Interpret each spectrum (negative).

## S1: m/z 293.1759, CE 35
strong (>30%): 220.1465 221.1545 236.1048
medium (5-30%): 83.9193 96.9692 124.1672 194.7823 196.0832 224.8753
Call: Composition C17H25O4-; not identified further. (p = 1.00). Retention time: 11.5 min.
Annotated peaks: m/z 220.1465 C14H20O2-• | m/z 221.1545 C14H21O2- (loss of C3H4O2) | m/z 236.1048 C13H16O4-•

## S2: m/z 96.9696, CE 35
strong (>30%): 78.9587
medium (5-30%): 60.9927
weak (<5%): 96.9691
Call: Composition H2O4P-; not identified further. Possibly formed in the source. (p = 0.96). Retention time: 7.8 min.
Annotated peaks: m/z 78.9587 O3P- (loss of H2O) | m/z 96.9691 H2O4P- (precursor)

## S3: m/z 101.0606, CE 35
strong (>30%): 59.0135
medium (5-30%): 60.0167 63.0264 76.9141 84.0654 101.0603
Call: Composition C5H9O2-; not identified further. (p = 0.99). Retention time: 22.7 min.
Annotated peaks: m/z 59.0135 C2H3O2- (loss of C3H6) | m/z 101.0603 C5H9O2- (precursor)

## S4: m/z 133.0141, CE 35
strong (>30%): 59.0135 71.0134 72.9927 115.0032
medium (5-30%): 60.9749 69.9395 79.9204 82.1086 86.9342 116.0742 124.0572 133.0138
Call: Composition C4H5O5-; not identified further. (p = 1.00). Retention time: 8.1 min.
Annotated peaks: m/z 59.0135 C2H3O2- (loss of C2H2O3) | m/z 71.0134 C3H3O2- (loss of CH2O3) | m/z 72.9927 C2HO3- (loss of C2H4O2) | m/z 115.0032 C4H3O4- (loss of H2O) | m/z 133.0138 C4H5O5- (precursor)

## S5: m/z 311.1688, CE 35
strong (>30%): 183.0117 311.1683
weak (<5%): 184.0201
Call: Likely formula C17H28O3S ([M-H]-, ion C17H27O3S-). Class: Benzene and substituted derivatives. (p = 0.99). Retention time: 19.4 min.
Annotated peaks: m/z 183.0117 C8H7O3S- | m/z 311.1683 C17H27O3S- (precursor)
Possible structures for C17H28O3S [M-H]- (probability): 4-undecan-3-ylbenzenesulfonic acid, CCCCCCCCC(CC)c1ccc(S(=O)(=O)O)cc1 (13%) | 4-undecan-6-ylbenzenesulfonic acid, CCCCCC(CCCCC)c1ccc(S(=O)(=O)O)cc1 (11%) | C11-LAS, CCCCCCC(CCCC)c1ccc(S(=O)(=O)O)cc1 (7%) | 4-undecan-2-ylbenzenesulfonic acid, CCCCCCCCCC(C)c1ccc(S(=O)(=O)O)cc1 (7%) | none of these (62%)

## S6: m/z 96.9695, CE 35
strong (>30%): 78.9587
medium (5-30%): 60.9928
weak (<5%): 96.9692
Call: Composition H2O4P-; not identified further. Possibly formed in the source. (p = 0.95). Retention time: 6.7 min.
Annotated peaks: m/z 78.9587 O3P- (loss of H2O) | m/z 96.9692 H2O4P- (precursor)

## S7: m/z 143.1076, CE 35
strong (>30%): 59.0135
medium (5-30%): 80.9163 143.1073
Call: Likely formula C8H16O2 ([M-H]-, ion C8H15O2-). (p = 0.95). Retention time: 12.2 min.
Annotated peaks: m/z 59.0135 C2H3O2- (loss of C6H12) | m/z 143.1073 C8H15O2- (precursor)
Possible structures for C8H16O2 [M-H]- (probability): Hexyl acetate, CCCCCCOC(C)=O (25%) | none of these (75%)

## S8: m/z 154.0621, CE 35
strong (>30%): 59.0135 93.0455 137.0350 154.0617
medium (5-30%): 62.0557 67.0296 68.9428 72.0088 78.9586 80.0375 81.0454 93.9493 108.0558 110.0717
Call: Formula C6H9N3O2, ion [M-H]-. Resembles histidine (NC(Cc1cnc[nH]1)C(=O)O) but not peak for peak; possibly an isomer. Retention time: 6.5 min.
Annotated peaks: m/z 67.0296 C3H3N2- (loss of C3H5NO2) | m/z 72.0088 C2H2NO2- (loss of C4H6N2) | m/z 80.0375 C4H4N2-• | m/z 81.0454 C4H5N2- (loss of C2H3NO2) | m/z 93.0455 C5H5N2- (loss of CH3NO2) | m/z 108.0558 C5H6N3- (loss of CH2O2) | m/z 110.0717 C5H8N3- (loss of CO2) | m/z 137.0350 C6H5N2O2- (loss of NH3) | m/z 154.0617 C6H8N3O2- (precursor)

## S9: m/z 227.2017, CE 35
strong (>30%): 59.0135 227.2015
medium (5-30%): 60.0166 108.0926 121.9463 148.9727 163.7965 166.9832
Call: Likely formula C14H28O2 ([M-H]-, ion C14H27O2-). (p = 0.93). Retention time: 7.7 min.
Annotated peaks: m/z 59.0135 C2H3O2- | m/z 227.2015 C14H27O2- (precursor)
Possible structures for C14H28O2 [M-H]- (probability): Dodecyl acetate, CCCCCCCCCCCCOC(C)=O (11%) | Myristic acid, CCCCCCCCCCCCCC(=O)O (10%) | none of these (79%)

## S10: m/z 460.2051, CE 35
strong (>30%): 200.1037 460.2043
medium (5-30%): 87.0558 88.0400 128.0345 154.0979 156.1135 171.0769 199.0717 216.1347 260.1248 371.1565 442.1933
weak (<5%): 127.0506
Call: Likely formula C18H31N5O9 ([M-H]-, ion C18H30N5O9-). Class: Carboxylic acids and derivatives. (p = 0.98). Retention time: 6.4 min.
Annotated peaks: m/z 87.0558 C3H7N2O- | m/z 88.0400 C3H6NO2- | m/z 127.0506 C5H7N2O2- | m/z 128.0345 C5H6NO3- | m/z 154.0979 C7H12N3O- | m/z 156.1135 C7H14N3O- | m/z 171.0769 C7H11N2O3- | m/z 199.0717 C8H11N2O4- | m/z 200.1037 C8H14N3O3- | m/z 216.1347 C9H18N3O3- | m/z 260.1248 C10H18N3O5- | m/z 371.1565 C15H23N4O7- (loss of C3H7NO2) | m/z 442.1933 C18H28N5O8- (loss of H2O) | m/z 460.2043 C18H30N5O9- (precursor)
Possible structures for C18H31N5O9 [M-H]- (probability): Ala-gamma-Glu-meso-Dap-Ala, CC(N)C(=O)NC(CCC(=O)NC(CCCC(N)C(=O)O)C(=O)NC(C)C(=O)O)C(=O)O (34%) | none of these (66%)

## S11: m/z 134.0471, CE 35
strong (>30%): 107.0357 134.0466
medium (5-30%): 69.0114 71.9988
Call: Composition C5H4N5-; not identified further. (p = 1.00). Retention time: 10.8 min.
Annotated peaks: m/z 107.0357 C4H3N4- (loss of HCN) | m/z 134.0466 C5H4N5- (precursor)

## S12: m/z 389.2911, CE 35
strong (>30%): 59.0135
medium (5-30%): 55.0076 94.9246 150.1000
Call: Composition C21H41O6-; not identified further. (p = 0.98). Retention time: 7.7 min.
Annotated peaks: m/z 59.0135 C2H3O2-

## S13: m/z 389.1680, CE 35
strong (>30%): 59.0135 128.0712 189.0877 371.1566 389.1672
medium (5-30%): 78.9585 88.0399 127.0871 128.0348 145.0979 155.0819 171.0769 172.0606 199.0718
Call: Likely formula C15H26N4O8 ([M-H]-, ion C15H25N4O8-). (p = 0.99). Retention time: 6.5 min.
Annotated peaks: m/z 59.0135 C2H3O2- | m/z 88.0399 C3H6NO2- | m/z 127.0871 C6H11N2O- | m/z 128.0348 C5H6NO3- | m/z 128.0712 C6H10NO2- | m/z 145.0979 C6H13N2O2- | m/z 155.0819 C7H11N2O2- | m/z 171.0769 C7H11N2O3- | m/z 172.0606 C7H10NO4- | m/z 189.0877 C7H13N2O4- | m/z 199.0718 C8H11N2O4- | m/z 371.1566 C15H23N4O7- (loss of H2O) | m/z 389.1672 C15H25N4O8- (precursor)
Possible structures for C15H26N4O8 [M-H]- (probability): alanyl-gamma-glutamyl-meso-diaminopimelic acid, CC(N)C(=O)NC(CCC(=O)NC(CCCC(N)C(=O)O)C(=O)O)C(=O)O (45%) | CC(N)C(=O)NC(CCC(=O)O)C(=O)NC(CCCC(N)C(=O)O)C(=O)O (17%) | none of these (38%)

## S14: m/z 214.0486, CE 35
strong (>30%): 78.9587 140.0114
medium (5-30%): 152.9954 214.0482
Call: Composition C5H13NO6P-; not identified further. (p = 1.00). Retention time: 6.4 min.
Annotated peaks: m/z 78.9587 O3P- | m/z 140.0114 C2H7NO4P- (loss of C3H6O2) | m/z 152.9954 C3H6O5P- (loss of C2H7NO) | m/z 214.0482 C5H13NO6P- (precursor)

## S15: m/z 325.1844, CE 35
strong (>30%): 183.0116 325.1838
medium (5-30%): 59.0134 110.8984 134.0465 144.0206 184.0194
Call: Likely formula C18H30O3S ([M-H]-, ion C18H29O3S-). (p = 0.93). Retention time: 20.5 min.
Annotated peaks: m/z 59.0134 C2H3O2- | m/z 183.0116 C8H7O3S- | m/z 184.0194 C8H8O3S-• | m/z 325.1838 C18H29O3S- (precursor)
Possible structures for C18H30O3S [M-H]- (probability): 4-dodecan-3-ylbenzenesulfonic acid, CCCCCCCCCC(CC)c1ccc(S(=O)(=O)O)cc1 (17%) | 4-dodecan-2-ylbenzenesulfonic acid, CCCCCCCCCCC(C)c1ccc(S(=O)(=O)O)cc1 (11%) | Dodecylbenzenesulfonic acid, CCCCCCCCCCCCc1ccc(S(=O)(=O)O)cc1 (11%) | 4-dodecan-4-ylbenzenesulfonic acid, CCCCCCCCC(CCC)c1ccc(S(=O)(=O)O)cc1 (4%) | 4-dodecan-5-ylbenzenesulfonic acid, CCCCCCCC(CCCC)c1ccc(S(=O)(=O)O)cc1 (3%) | none of these (54%)

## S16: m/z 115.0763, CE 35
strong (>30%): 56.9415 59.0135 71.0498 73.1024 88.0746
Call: Composition C6H11O2-; not identified further. (p = 1.00). Retention time: 14.7 min.
Annotated peaks: m/z 59.0135 C2H3O2- (loss of C4H8) | m/z 71.0498 C4H7O- (loss of C2H4O)
Possible structures for C6H12O2 [M-H]- (probability): 4-Methylvaleric acid, CC(C)CCC(=O)O (26%) | 1-hydroxy-4-methylpentan-2-one, CC(C)CC(=O)CO (4%) | none of these (70%)

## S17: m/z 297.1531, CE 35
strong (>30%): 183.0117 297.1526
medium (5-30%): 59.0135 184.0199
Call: Likely formula C16H26O3S ([M-H]-, ion C16H25O3S-). Class: Benzene and substituted derivatives. (p = 0.99). Retention time: 19.4 min.
Annotated peaks: m/z 59.0135 C2H3O2- | m/z 183.0117 C8H7O3S- | m/z 184.0199 C8H8O3S-• | m/z 297.1526 C16H25O3S- (precursor)
Possible structures for C16H26O3S [M-H]- (probability): 4-decan-3-ylbenzenesulfonic acid, CCCCCCCC(CC)c1ccc(S(=O)(=O)O)cc1 (9%) | 4-decan-2-ylbenzenesulfonic acid, CCCCCCCCC(C)c1ccc(S(=O)(=O)O)cc1 (7%) | 4-decylbenzenesulfonic acid, CCCCCCCCCCc1ccc(S(=O)(=O)O)cc1 (5%) | 4-decan-5-ylbenzenesulfonic acid, CCCCCC(CCCC)c1ccc(S(=O)(=O)O)cc1 (4%) | C10-LAS, CCCCCCC(CCC)c1ccc(S(=O)(=O)O)cc1 (4%) | none of these (71%)

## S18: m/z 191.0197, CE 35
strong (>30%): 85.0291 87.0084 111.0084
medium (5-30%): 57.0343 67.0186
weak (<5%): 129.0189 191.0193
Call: [M-H]-, C6H8O7, O=C(O)CC(O)(CC(=O)O)C(=O)O, Citric acid [level 2]. Retention time: 6.4 min.
Annotated peaks: m/z 57.0343 C3H5O- | m/z 67.0186 C4H3O- | m/z 85.0291 C4H5O2- | m/z 87.0084 C3H3O3- | m/z 111.0084 C5H3O3- (loss of CH4O4) | m/z 129.0189 C5H5O4- (loss of CH2O3) | m/z 191.0193 C6H7O7- (precursor)

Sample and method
Organism or sample type: Vibrio cholerae
Mass spectrometer: Thermo Fusion Orbitrap
Strain: N16961 background
Material: bacterial cells
Method: hilic neg
Project: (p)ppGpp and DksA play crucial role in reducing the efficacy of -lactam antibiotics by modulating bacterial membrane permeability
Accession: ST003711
